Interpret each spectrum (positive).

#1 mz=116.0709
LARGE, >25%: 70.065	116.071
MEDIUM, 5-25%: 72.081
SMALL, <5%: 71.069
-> Ion formula C5H10NO2+; adduct and structure open. Class: Carboxylic acids and derivatives. May be an in-source fragment. Confidence 1.00. Retention 0.3 min.
Peaks: 116.071 C5H10NO2+ precursor | 72.081 C4H10N+ loss of CO2 | 70.065 C4H8N+ loss of CH2O2

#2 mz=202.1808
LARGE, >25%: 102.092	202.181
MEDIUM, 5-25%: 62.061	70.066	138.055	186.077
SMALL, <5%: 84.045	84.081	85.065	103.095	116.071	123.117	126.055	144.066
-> Formula C11H23NO2, ion [M+H]+. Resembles 4-Hydroxy-1-(2-hydroxyethyl)-2,2,6,6-tetramethylpiperidine (C1C(O)CC(C)(C)N(CCO)C1(C)C) but not peak for peak; possibly an isomer. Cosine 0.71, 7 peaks. Retention 0.3 min.
Peaks: 202.181 C11H24NO2+ precursor | 123.117 C9H15+ loss of C2H9NO2 | 102.092 C5H12NO+ | 85.065 C5H9O+ | 84.081 C5H10N+ | 62.061 C2H8NO+

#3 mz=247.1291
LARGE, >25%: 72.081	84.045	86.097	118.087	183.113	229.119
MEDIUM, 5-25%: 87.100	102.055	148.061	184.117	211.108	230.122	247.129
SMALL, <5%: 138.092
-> C10H19N2O5+; most likely C10H18N2O5 as [M+H]+. No structure assigned. Class: Carboxylic acids and derivatives. Confidence 1.00. Retention 0.4 min.
Peaks: 247.129 C10H19N2O5+ precursor | 229.119 C10H17N2O4+ loss of H2O | 211.108 C10H15N2O3+ loss of 2 H2O | 183.113 C9H15N2O2+ loss of CH2O2 + H2O | 148.061 C5H10NO4+ loss of C5H9NO | 138.092 C8H12NO+ | 118.087 C5H12NO2+ | 102.055 C4H8NO2+ | 86.097 C5H12N+ | 84.045 C4H6NO+ | 72.081 C4H10N+
Possible structures for C10H18N2O5 [M+H]+ (probability): H-glu-val-oh, CC(C)C(NC(=O)C(N)CCC(=O)O)C(=O)O 0.49 | gamma-glutamylvaline, CC(C)C(NC(=O)CCC(N)C(=O)O)C(=O)O 0.09 | something else 0.42

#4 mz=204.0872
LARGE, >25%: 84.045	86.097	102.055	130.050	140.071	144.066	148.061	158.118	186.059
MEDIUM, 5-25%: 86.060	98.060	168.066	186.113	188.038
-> C8H14NO5+; most likely C8H13NO5 as [M+H]+. No structure assigned. Class: Carboxylic acids and derivatives. Confidence 0.97. Retention 0.5 min.
Peaks: 168.066 C8H10NO3+ loss of 2 H2O | 148.061 C5H10NO4+ loss of C3H4O | 144.066 C6H10NO3+ loss of C2H4O2 | 140.071 C7H10NO2+ loss of CH2O2 + H2O | 130.050 C5H8NO3+ loss of C3H6O2 | 102.055 C4H8NO2+ | 98.060 C5H8NO+ | 86.097 C5H12N+ | 86.060 C4H8NO+ | 84.045 C4H6NO+

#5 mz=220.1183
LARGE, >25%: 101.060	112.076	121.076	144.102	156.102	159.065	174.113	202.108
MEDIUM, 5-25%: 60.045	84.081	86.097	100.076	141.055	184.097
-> C9H18NO5+; most likely C9H17NO5 as [M+H]+. No structure assigned. Confidence 0.93. Retention 0.5 min.
Peaks: 202.108 C9H16NO4+ loss of H2O | 184.097 C9H14NO3+ loss of 2 H2O | 174.113 C8H16NO3+ loss of CH2O2 | 159.065 C7H11O4+ loss of C2H7NO | 156.102 C8H14NO2+ loss of CH2O2 + H2O | 144.102 C7H14NO2+ loss of C2H4O3 | 141.055 C7H9O3+ loss of C2H9NO2 | 112.076 C6H10NO+ | 101.060 C5H9O2+ | 100.076 C5H10NO+ | 86.097 C5H12N+ | 84.081 C5H10N+ | 60.045 C2H6NO+

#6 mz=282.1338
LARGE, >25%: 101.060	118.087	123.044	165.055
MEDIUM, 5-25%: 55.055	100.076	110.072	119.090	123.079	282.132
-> Ion formula probably C14H20NO5+. Confidence 0.68. Retention 0.6 min.
Peaks: 282.132 C14H20NO5+ precursor | 165.055 C9H9O3+ | 123.044 C7H7O2+ | 118.087 C5H12NO2+ | 101.060 C5H9O2+ | 100.076 C5H10NO+ | 55.055 C4H7+
Possible structures for C14H19NO5 [M+H]+ (probability): CC(C)C(NC(=O)CCc1ccc(O)c(O)c1)C(=O)O (in silico) 0.11 | something else 0.89

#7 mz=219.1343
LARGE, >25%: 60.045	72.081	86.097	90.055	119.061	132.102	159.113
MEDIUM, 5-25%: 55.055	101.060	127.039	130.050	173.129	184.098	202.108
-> C9H19N2O4+; most likely C9H18N2O4 as [M+H]+. No structure assigned. Class: Carboxylic acids and derivatives. Confidence 0.96. Retention 0.7 min.
Peaks: 202.108 C9H16NO4+ loss of NH3 | 184.098 C9H14NO3+ loss of H2O + NH3 | 173.129 C8H17N2O2+ loss of CH2O2 | 159.113 C7H15N2O2+ loss of C2H4O2 | 132.102 C6H14NO2+ loss of C3H5NO2 | 130.050 C5H8NO3+ loss of C4H11NO | 127.039 C6H7O3+ loss of C3H12N2O | 119.061 C7H7N2+ | 101.060 C5H9O2+ | 90.055 C3H8NO2+ | 86.097 C5H12N+ | 72.081 C4H10N+ | 60.045 C2H6NO+ | 55.055 C4H7+

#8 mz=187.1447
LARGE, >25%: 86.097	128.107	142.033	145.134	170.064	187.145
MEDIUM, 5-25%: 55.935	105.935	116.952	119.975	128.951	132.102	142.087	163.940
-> [M+H]+ of C9H18N2O2: N-(5-acetamidopentyl)acetamide, CC(=O)NCCCCCNC(C)=O. Confidence 0.91. Retention 0.8 min.
Peaks: 187.145 C9H19N2O2+ precursor | 145.134 C7H17N2O+ loss of C2H2O | 142.087 C7H12NO2+ loss of C2H7N | 132.102 C6H14NO2+ loss of C3H5N | 128.107 C7H14NO+ (*CCCCCNC(C)=O) | 86.097 C5H12N+
Possible structures for C9H18N2O2 [M+H]+ (probability): N-(5-acetamidopentyl)acetamide, CC(=O)NCCCCCNC(C)=O 0.91 | something else 0.09

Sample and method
Organism or sample type: Homo sapiens
Instrument: Q Exactive
Sample: method: Q Exactive, C18 reverse phase, positive mode; material form: aqueous; material: feces; treatment: vegan diet; extract: methanol-water (1:1)
Title: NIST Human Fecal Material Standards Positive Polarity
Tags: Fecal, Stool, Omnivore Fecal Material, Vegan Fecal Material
